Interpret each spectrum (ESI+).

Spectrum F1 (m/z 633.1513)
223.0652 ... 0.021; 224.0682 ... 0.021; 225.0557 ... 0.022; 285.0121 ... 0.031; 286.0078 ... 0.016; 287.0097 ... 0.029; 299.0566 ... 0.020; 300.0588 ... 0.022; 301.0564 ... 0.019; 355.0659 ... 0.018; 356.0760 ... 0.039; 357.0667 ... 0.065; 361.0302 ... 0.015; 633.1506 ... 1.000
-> Unknown. RT = 573 s

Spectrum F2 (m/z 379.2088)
114.0905 ... 0.050 C6H12NO+; 150.0920 ... 0.209 C9H12NO+; 154.0853 ... 0.065 C8H12NO2+; 180.1006 ... 0.073 C10H14NO2+; 182.1178 ... 0.087 C10H16NO2+; 184.0993 ... 0.060; 198.1132 ... 0.258 C10H16NO3+; 216.1225 ... 1.000 C10H18NO4+; 217.1258 ... 0.117; 249.1572 ... 0.078 C14H21N2O2+; 293.1465 ... 0.134 C15H21N2O4+ loss of CH10O4; 295.1654 ... 0.288 C15H23N2O4+ loss of CH8O4; 325.1735 ... 0.061 C16H25N2O5+ loss of 3 H2O; 341.1707 ... 0.202; 342.1741 ... 0.048
-> Likely formula C16H30N2O8 ([M+H]+, ion C16H31N2O8+). Class: Carboxylic acids and derivatives. RT = 31 s.
Ranked candidates for C16H30N2O8 [M+H]+: CC(C)C(NC(=O)C(NCC(=O)C(O)C(O)C(O)CO)C(C)C)C(=O)O (in silico): 10%; CC(C)C(NC(=O)C(NCC1(O)OCC(O)C(O)C1O)C(C)C)C(=O)O (in silico): 4%; other: 86%

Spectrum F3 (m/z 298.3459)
156.1726 ... 0.022; 158.1897 ... 0.183 C10H24N+; 159.1931 ... 0.038; 186.2206 ... 0.192 C12H28N+; 187.2229 ... 0.021; 298.3466 ... 1.000 precursor
-> The ion is C20H44N+. Class: Organonitrogen compounds. RT = 440 s

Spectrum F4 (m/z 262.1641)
85.0291 ... 0.160 C4H5O2+; 86.0961 ... 0.038; 87.0328 ... 0.036; 97.0293 ... 0.062 C5H5O2+; 115.0376 ... 0.071 C5H7O3+; 127.0383 ... 0.031 C6H7O3+; 144.0647 ... 0.172 C6H10NO3+; 145.0486 ... 0.057 C6H9O4+; 162.0768 ... 0.067 C6H12NO4+; 182.1171 ... 0.042; 200.1262 ... 0.148; 226.1445 ... 0.027 C12H20NO3+ loss of 2 H2O; 228.1252 ... 0.029; 244.1526 ... 1.000 C12H22NO4+ loss of H2O; 245.1587 ... 0.084; 262.1625 ... 0.038 precursor
-> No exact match. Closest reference: a known compound, CCCCCC(C)NC(C=O)C(O)C(O)C(O)CO ([M+H]+ 278.1962), shifted by -16.0313 (-CH4). Ion C12H24NO5+, neutral C12H23NO5. Treat the relationship as a lead only. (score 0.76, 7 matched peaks). RT = 26 s

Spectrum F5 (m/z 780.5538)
86.0973 ... 0.036; 124.9973 ... 0.022; 146.9814 ... 0.098; 184.0726 ... 1.000 C5H15NO4P+; 185.0770 ... 0.050; 575.5102 ... 0.052; 597.4863 ... 0.086; 598.4903 ... 0.034; 721.4801 ... 0.069 C41H70O8P+ loss of C3H9N; 722.4810 ... 0.046; 780.5547 ... 0.101 precursor
-> Likely formula C44H78NO8P ([M+H]+, ion C44H79NO8P+). Class: Glycerophospholipids. RT = 579 s

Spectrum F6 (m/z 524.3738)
104.1078 ... 0.186 C5H14NO+; 125.0005 ... 0.082 C2H6O4P+; 184.0729 ... 1.000 C5H15NO4P+; 185.0751 ... 0.108; 258.1073 ... 0.039; 341.3044 ... 0.059 C21H41O3+; 506.3576 ... 0.060 C26H53NO6P+ loss of H2O; 507.3572 ... 0.037; 524.3730 ... 0.298 precursor
-> The ion is C26H55NO7P+. Class: Glycerophospholipids. RT = 459 s

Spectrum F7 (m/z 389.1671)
108.0436 ... 0.093 C6H6NO+; 110.0704 ... 0.755 C5H8N3+; 126.0548 ... 0.106 C6H8NO2+; 138.0540 ... 0.364 C7H8NO2+; 150.0539 ... 0.442 C8H8NO2+; 152.0807 ... 0.197 C7H10N3O+; 156.0753 ... 1.000 C6H10N3O2+; 157.0774 ... 0.061; 162.0538 ... 0.117 C9H8NO2+; 164.0804 ... 0.188 C8H10N3O+; 168.0643 ... 0.151 C8H10NO3+; 174.0752 ... 0.212 C7H12NO4+; 180.0649 ... 0.522 C9H10NO3+; 192.0761 ... 0.058 C9H10N3O2+; 198.0795 ... 0.268; 210.0863 ... 0.402 C9H12N3O3+; 216.0854 ... 0.130 C9H14NO5+; 227.1126 ... 0.090 C9H15N4O3+; 234.0943 ... 0.068; 259.1176 ... 0.053; 271.1188 ... 0.077; 289.1292 ... 0.074; 305.1239 ... 0.448; 306.1274 ... 0.073; 317.1251 ... 0.066 C15H17N4O4+ loss of H8O4; 335.1342 ... 0.329 C15H19N4O5+ loss of 3 H2O; 336.1367 ... 0.054; 353.1452 ... 0.169 C15H21N4O6+ loss of 2 H2O
-> Likely formula C15H24N4O8 ([M+H]+, ion C15H25N4O8+). Class: Peptidomimetics. RT = 13 s.
Ranked candidates for C15H24N4O8 [M+H]+: O=C(CCNCC(=O)C(O)C(O)C(O)CO)NC(Cc1cnc[nH]1)C(=O)O (in silico): 17%; O=C(CCNCC1(O)OC(CO)C(O)C1O)NC(Cc1cnc[nH]1)C(=O)O (in silico): 3%; other: 80%

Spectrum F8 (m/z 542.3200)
86.0971 ... 0.067 C5H12N+; 104.1065 ... 0.288 C5H14NO+; 124.9983 ... 0.047; 146.9809 ... 0.073 C2H5NaO4P+; 184.0724 ... 1.000; 185.0760 ... 0.061; 258.1100 ... 0.030; 337.2068 ... 0.022; 337.2729 ... 0.075; 338.2773 ... 0.023; 483.2477 ... 0.523 C23H41NaO7P+ loss of C3H9N; 484.2523 ... 0.135; 485.2531 ... 0.024; 526.3253 ... 0.054; 542.3226 ... 0.085 precursor
-> The ion is C26H50NNaO7P+. Class: Glycerophospholipids. RT = 409 s

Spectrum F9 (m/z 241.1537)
84.0798 ... 0.044 C5H10N+; 119.0505 ... 0.037; 123.0429 ... 0.070 C7H7O2+; 128.1064 ... 0.035 C7H14NO+; 136.0750 ... 0.084 C8H10NO+; 144.1008 ... 0.059 C7H14NO2+ loss of C5H7NO; 196.0959 ... 0.138 C10H14NO3+ loss of C2H7N; 213.1605 ... 0.039 C11H21N2O2+ loss of CO; 241.1540 ... 1.000 precursor
-> The ion is C12H21N2O3+. RT = 26 s

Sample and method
Source given for the study: food metagenome
Instrument: maXis
Method: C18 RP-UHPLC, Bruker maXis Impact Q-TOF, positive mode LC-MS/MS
Extract: ethanol
Material: food and beverage
Data set: Global Foodomics dataset 3500
MassIVE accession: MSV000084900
